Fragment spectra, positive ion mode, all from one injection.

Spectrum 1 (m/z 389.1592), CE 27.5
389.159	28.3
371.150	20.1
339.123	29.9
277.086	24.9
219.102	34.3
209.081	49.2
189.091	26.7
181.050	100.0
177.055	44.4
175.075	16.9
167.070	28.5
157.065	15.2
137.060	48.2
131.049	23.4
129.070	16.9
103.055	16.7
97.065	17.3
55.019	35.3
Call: Composition C21H25O7+; not identified further. Class: Furanoid lignans.
Annotated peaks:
389.159 C21H25O7+ (precursor)
371.150 C21H23O6+ (loss of H2O)
339.123 C20H19O5+ (loss of CH6O2)
277.086 C18H13O3+
219.102 C13H15O3+
209.081 C11H13O4+
189.091 C12H13O2+
181.050 C9H9O4+
177.055 C10H9O3+
175.075 C11H11O2+
167.070 C9H11O3+
157.065 C11H9O+
137.060 C8H9O2+
131.049 C9H7O+
129.070 C10H9+
103.055 C8H7+
97.065 C6H9O+
55.019 C3H3O+

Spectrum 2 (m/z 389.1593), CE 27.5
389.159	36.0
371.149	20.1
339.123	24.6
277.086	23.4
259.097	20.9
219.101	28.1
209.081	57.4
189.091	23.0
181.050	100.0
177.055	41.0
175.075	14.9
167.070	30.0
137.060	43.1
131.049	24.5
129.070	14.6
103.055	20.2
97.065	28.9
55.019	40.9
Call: Composition C21H25O7+; not identified further. Class: Furanoid lignans.
Annotated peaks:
389.159 C21H25O7+ (precursor)
371.149 C21H23O6+ (loss of H2O)
339.123 C20H19O5+ (loss of CH6O2)
277.086 C18H13O3+
259.097 C15H15O4+
219.101 C13H15O3+
209.081 C11H13O4+
189.091 C12H13O2+
181.050 C9H9O4+
177.055 C10H9O3+
175.075 C11H11O2+
167.070 C9H11O3+
137.060 C8H9O2+
131.049 C9H7O+
129.070 C10H9+
103.055 C8H7+
97.065 C6H9O+
55.019 C3H3O+

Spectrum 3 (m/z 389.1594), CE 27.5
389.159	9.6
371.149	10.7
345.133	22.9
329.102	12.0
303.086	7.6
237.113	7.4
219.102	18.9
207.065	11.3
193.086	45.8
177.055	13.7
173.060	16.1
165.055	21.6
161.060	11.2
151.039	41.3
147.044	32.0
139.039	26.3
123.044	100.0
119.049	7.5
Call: Composition C21H25O7+; not identified further.
Annotated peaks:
389.159 C21H25O7+ (precursor)
371.149 C21H23O6+ (loss of H2O)
345.133 C19H21O6+ (loss of C2H4O)
329.102 C18H17O6+ (loss of C3H8O)
303.086 C16H15O6+ (loss of C5H10O)
237.113 C13H17O4+
219.102 C13H15O3+
207.065 C11H11O4+
193.086 C11H13O3+
177.055 C10H9O3+
173.060 C11H9O2+
165.055 C9H9O3+
161.060 C10H9O2+
151.039 C8H7O3+
147.044 C9H7O2+
139.039 C7H7O3+
123.044 C7H7O2+
119.049 C8H7O+

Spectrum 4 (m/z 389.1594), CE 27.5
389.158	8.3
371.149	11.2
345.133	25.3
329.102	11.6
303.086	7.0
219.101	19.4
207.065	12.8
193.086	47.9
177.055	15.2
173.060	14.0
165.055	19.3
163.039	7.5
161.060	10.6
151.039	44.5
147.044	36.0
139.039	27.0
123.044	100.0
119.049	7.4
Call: Composition C21H25O7+; not identified further.
Annotated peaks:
389.158 C21H25O7+ (precursor)
371.149 C21H23O6+ (loss of H2O)
345.133 C19H21O6+ (loss of C2H4O)
329.102 C18H17O6+ (loss of C3H8O)
303.086 C16H15O6+ (loss of C5H10O)
219.101 C13H15O3+
207.065 C11H11O4+
193.086 C11H13O3+
177.055 C10H9O3+
173.060 C11H9O2+
165.055 C9H9O3+
163.039 C9H7O3+
161.060 C10H9O2+
151.039 C8H7O3+
147.044 C9H7O2+
139.039 C7H7O3+
123.044 C7H7O2+
119.049 C8H7O+

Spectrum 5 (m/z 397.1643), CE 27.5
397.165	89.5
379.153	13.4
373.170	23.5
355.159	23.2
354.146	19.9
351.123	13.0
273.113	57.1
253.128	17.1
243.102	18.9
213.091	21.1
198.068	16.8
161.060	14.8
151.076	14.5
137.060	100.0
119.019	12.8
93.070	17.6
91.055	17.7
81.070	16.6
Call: The ion is best explained as C23H25O6+.
Annotated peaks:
397.165 C23H25O6+ (precursor)
379.153 C23H23O5+ (loss of H2O)
354.146 C21H22O5+•
351.123 C21H19O5+ (loss of C2H6O)
273.113 C16H17O4+
243.102 C15H15O3+
213.091 C14H13O2+
198.068 C13H10O2+•
161.060 C10H9O2+
151.076 C9H11O2+
137.060 C8H9O2+
93.070 C7H9+
91.055 C7H7+
81.070 C6H9+

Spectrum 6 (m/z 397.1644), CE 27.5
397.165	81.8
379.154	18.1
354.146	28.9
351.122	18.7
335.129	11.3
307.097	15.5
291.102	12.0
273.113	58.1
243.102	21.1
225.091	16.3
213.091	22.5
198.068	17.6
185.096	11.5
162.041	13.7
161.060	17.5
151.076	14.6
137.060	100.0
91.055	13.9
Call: Composition C23H25O6+; not identified further.
Annotated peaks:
397.165 C23H25O6+ (precursor)
379.154 C23H23O5+ (loss of H2O)
354.146 C21H22O5+•
351.122 C21H19O5+ (loss of C2H6O)
335.129 C21H19O4+ (loss of C2H6O2)
307.097 C19H15O4+ (loss of C4H10O2)
291.102 C19H15O3+
273.113 C16H17O4+
243.102 C15H15O3+
225.091 C15H13O2+
213.091 C14H13O2+
198.068 C13H10O2+•
185.096 C13H13O+
161.060 C10H9O2+
151.076 C9H11O2+
137.060 C8H9O2+
91.055 C7H7+

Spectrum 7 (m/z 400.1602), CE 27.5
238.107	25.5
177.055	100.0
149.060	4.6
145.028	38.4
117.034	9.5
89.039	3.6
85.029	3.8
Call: Likely formula C18H25NO9 ([M+H]+, ion C18H26NO9+).
Annotated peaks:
238.107 C12H16NO4+
177.055 C10H9O3+
149.060 C9H9O2+
145.028 C9H5O2+
117.034 C8H5O+
Ranked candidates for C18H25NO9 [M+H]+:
COc1cc(C=CC(=O)NCCO)ccc1OC1OC(CO)C(O)C(O)C1O (in silico): 13%
COc1cc(C=CC(=O)NCCOC2OC(CO)C(O)C(O)C2O)ccc1O (in silico): 4%
other: 83%

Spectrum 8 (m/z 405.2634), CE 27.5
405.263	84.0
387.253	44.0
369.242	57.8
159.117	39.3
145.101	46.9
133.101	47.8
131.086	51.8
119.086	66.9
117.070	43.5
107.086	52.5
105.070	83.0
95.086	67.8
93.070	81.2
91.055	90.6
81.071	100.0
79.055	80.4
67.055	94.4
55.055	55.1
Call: Composition C24H37O5+; not identified further.
Annotated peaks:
405.263 C24H37O5+ (precursor)
387.253 C24H35O4+ (loss of H2O)
369.242 C24H33O3+ (loss of 2 H2O)
159.117 C12H15+
145.101 C11H13+
133.101 C10H13+
131.086 C10H11+
119.086 C9H11+
117.070 C9H9+
107.086 C8H11+
105.070 C8H9+
95.086 C7H11+
93.070 C7H9+
91.055 C7H7+
81.071 C6H9+
79.055 C6H7+
67.055 C5H7+
55.055 C4H7+

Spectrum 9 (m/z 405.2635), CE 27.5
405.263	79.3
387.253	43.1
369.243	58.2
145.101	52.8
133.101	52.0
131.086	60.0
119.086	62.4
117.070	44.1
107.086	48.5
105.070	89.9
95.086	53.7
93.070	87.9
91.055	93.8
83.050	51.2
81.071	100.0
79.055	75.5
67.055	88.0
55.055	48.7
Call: Composition C24H37O5+; not identified further.
Annotated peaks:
405.263 C24H37O5+ (precursor)
387.253 C24H35O4+ (loss of H2O)
369.243 C24H33O3+ (loss of 2 H2O)
145.101 C11H13+
133.101 C10H13+
131.086 C10H11+
119.086 C9H11+
117.070 C9H9+
107.086 C8H11+
105.070 C8H9+
95.086 C7H11+
93.070 C7H9+
91.055 C7H7+
83.050 C5H7O+
81.071 C6H9+
79.055 C6H7+
67.055 C5H7+
55.055 C4H7+

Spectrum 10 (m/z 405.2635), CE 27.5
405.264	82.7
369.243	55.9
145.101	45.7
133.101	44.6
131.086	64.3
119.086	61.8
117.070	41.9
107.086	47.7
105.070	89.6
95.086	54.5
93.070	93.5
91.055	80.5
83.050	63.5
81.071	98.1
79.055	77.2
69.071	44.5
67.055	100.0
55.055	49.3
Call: Composition C24H37O5+; not identified further.
Annotated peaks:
405.264 C24H37O5+ (precursor)
369.243 C24H33O3+ (loss of 2 H2O)
145.101 C11H13+
133.101 C10H13+
131.086 C10H11+
119.086 C9H11+
117.070 C9H9+
107.086 C8H11+
105.070 C8H9+
95.086 C7H11+
93.070 C7H9+
91.055 C7H7+
83.050 C5H7O+
81.071 C6H9+
79.055 C6H7+
69.071 C5H9+
67.055 C5H7+
55.055 C4H7+

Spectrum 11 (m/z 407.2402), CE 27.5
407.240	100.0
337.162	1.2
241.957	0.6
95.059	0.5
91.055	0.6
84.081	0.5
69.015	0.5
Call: Unassigned.

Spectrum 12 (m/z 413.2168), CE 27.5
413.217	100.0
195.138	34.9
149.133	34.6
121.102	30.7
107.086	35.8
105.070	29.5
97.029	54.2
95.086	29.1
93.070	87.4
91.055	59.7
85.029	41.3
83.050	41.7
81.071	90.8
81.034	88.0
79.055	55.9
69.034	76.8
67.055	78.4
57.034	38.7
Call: Composition C21H33O8+; not identified further.
Annotated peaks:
413.217 C21H33O8+ (precursor)
195.138 C12H19O2+
149.133 C11H17+
121.102 C9H13+
107.086 C8H11+
105.070 C8H9+
97.029 C5H5O2+
95.086 C7H11+
93.070 C7H9+
91.055 C7H7+
85.029 C4H5O2+
83.050 C5H7O+
81.071 C6H9+
81.034 C5H5O+
79.055 C6H7+
69.034 C4H5O+
67.055 C5H7+
57.034 C3H5O+

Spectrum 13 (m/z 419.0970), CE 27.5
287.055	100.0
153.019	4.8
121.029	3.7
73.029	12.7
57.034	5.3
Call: Kaempferol-3-O-arabinoside, C20H18O10, [M+H]+, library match (level 2). SMILES O=c1c(OC2OCC(O)C(O)C2O)c(-c2ccc(O)cc2)oc2cc(O)cc(O)c12 Alternative with the same formula: Juglanin (O=c1c(OC2OC(CO)C(O)C2O)c(-c2ccc(O)cc2)oc2cc(O)cc(O)c12).
Annotated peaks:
287.055 C15H11O6+
153.019 C7H5O4+
121.029 C7H5O2+
73.029 C3H5O2+

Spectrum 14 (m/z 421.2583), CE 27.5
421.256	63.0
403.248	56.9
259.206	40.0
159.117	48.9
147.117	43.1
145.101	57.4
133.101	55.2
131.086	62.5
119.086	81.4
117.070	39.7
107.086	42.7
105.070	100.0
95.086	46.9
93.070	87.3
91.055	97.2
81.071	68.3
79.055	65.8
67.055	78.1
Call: Composition C24H37O6+; not identified further.
Annotated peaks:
421.256 C24H37O6+ (precursor)
403.248 C24H35O5+ (loss of H2O)
259.206 C18H27O+
159.117 C12H15+
147.117 C11H15+
145.101 C11H13+
133.101 C10H13+
131.086 C10H11+
119.086 C9H11+
117.070 C9H9+
107.086 C8H11+
105.070 C8H9+
95.086 C7H11+
93.070 C7H9+
91.055 C7H7+
81.071 C6H9+
79.055 C6H7+
67.055 C5H7+

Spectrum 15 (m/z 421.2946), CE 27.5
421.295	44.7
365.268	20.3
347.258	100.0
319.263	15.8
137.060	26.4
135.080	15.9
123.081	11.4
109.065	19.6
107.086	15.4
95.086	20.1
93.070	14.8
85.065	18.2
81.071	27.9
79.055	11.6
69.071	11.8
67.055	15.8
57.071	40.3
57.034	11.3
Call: Composition C25H41O5+; not identified further.
Annotated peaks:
421.295 C25H41O5+ (precursor)
365.268 C22H37O4+ (loss of C3H4O)
347.258 C22H35O3+ (loss of C3H6O2)
319.263 C21H35O2+
137.060 C8H9O2+
135.080 C9H11O+
123.081 C8H11O+
109.065 C7H9O+
107.086 C8H11+
95.086 C7H11+
93.070 C7H9+
85.065 C5H9O+
81.071 C6H9+
79.055 C6H7+
69.071 C5H9+
67.055 C5H7+
57.071 C4H9+
57.034 C3H5O+

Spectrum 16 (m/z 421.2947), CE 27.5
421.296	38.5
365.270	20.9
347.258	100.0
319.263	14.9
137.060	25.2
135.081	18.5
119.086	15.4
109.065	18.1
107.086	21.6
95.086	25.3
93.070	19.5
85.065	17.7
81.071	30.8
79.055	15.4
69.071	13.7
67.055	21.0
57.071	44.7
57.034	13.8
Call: Composition C25H41O5+; not identified further.
Annotated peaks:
421.296 C25H41O5+ (precursor)
365.270 C22H37O4+ (loss of C3H4O)
347.258 C22H35O3+ (loss of C3H6O2)
319.263 C21H35O2+
137.060 C8H9O2+
135.081 C9H11O+
119.086 C9H11+
109.065 C7H9O+
107.086 C8H11+
95.086 C7H11+
93.070 C7H9+
85.065 C5H9O+
81.071 C6H9+
79.055 C6H7+
69.071 C5H9+
67.055 C5H7+
57.071 C4H9+
57.034 C3H5O+

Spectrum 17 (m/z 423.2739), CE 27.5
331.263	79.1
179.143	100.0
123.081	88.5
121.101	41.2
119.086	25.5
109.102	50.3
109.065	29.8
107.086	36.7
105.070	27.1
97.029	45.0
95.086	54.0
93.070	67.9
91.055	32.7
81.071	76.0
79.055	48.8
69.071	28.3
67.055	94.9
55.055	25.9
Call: Composition C24H39O6+; not identified further.
Annotated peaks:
331.263 C22H35O2+ (loss of C2H4O4)
179.143 C12H19O+
123.081 C8H11O+
121.101 C9H13+
119.086 C9H11+
109.102 C8H13+
109.065 C7H9O+
107.086 C8H11+
105.070 C8H9+
97.029 C5H5O2+
95.086 C7H11+
93.070 C7H9+
91.055 C7H7+
81.071 C6H9+
79.055 C6H7+
69.071 C5H9+
67.055 C5H7+
55.055 C4H7+

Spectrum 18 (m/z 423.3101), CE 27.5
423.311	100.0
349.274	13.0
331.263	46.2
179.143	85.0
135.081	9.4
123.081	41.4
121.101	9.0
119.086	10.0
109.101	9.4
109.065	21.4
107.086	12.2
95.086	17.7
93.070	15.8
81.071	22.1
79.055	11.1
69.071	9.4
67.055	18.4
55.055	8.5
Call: Likely formula C25H42O5 ([M+H]+, ion C25H43O5+).
Annotated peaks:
423.311 C25H43O5+ (precursor)
349.274 C22H37O3+ (loss of C3H6O2)
331.263 C22H35O2+ (loss of C3H8O3)
179.143 C12H19O+
135.081 C9H11O+
123.081 C8H11O+
121.101 C9H13+
119.086 C9H11+
109.101 C8H13+
109.065 C7H9O+
107.086 C8H11+
95.086 C7H11+
93.070 C7H9+
81.071 C6H9+
79.055 C6H7+
69.071 C5H9+
67.055 C5H7+
55.055 C4H7+
Ranked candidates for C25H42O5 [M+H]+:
CCCCCc1oc(C=CCCCCCCCCC(=O)OCC(O)CO)c(C)c1C (in silico): 16%
other: 84%

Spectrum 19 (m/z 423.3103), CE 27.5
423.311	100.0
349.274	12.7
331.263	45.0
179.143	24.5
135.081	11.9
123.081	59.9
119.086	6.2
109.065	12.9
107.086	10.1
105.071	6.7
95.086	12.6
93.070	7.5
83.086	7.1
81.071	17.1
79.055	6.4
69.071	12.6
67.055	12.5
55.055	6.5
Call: Likely formula C25H42O5 ([M+H]+, ion C25H43O5+).
Annotated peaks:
423.311 C25H43O5+ (precursor)
349.274 C22H37O3+ (loss of C3H6O2)
331.263 C22H35O2+ (loss of C3H8O3)
179.143 C12H19O+
135.081 C9H11O+
123.081 C8H11O+
119.086 C9H11+
109.065 C7H9O+
107.086 C8H11+
105.071 C8H9+
95.086 C7H11+
93.070 C7H9+
83.086 C6H11+
81.071 C6H9+
79.055 C6H7+
69.071 C5H9+
67.055 C5H7+
55.055 C4H7+
Ranked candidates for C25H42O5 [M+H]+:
CCCCCc1oc(C=CCCCCCCCCC(=O)OCC(O)CO)c(C)c1C (in silico): 16%
other: 84%

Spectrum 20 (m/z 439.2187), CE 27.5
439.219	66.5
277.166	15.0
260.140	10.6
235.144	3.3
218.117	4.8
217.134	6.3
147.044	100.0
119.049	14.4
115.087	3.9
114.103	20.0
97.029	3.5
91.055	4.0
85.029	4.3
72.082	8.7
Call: Likely formula C20H30N4O7 ([M+H]+, ion C20H31N4O7+). Class: Cinnamic acids and derivatives.
Annotated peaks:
439.219 C20H31N4O7+ (precursor)
277.166 C14H21N4O2+
260.140 C14H18N3O2+
218.117 C13H16NO2+
217.134 C13H17N2O+
147.044 C9H7O2+
119.049 C8H7O+
114.103 C5H12N3+
91.055 C7H7+
85.029 C4H5O2+
72.082 C4H10N+
Ranked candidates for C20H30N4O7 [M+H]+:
N=C(NCCCCNC(=O)C=Cc1ccc(O)cc1)NC1OC(CO)C(O)C(O)C1O (in silico): 15%
other: 85%

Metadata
Source given for the study: Albizia julibrissin
Acquired on: Q Exactive
Project: Reference metabolome of Albizia julibrissin, several tissues, redundant spectra removed
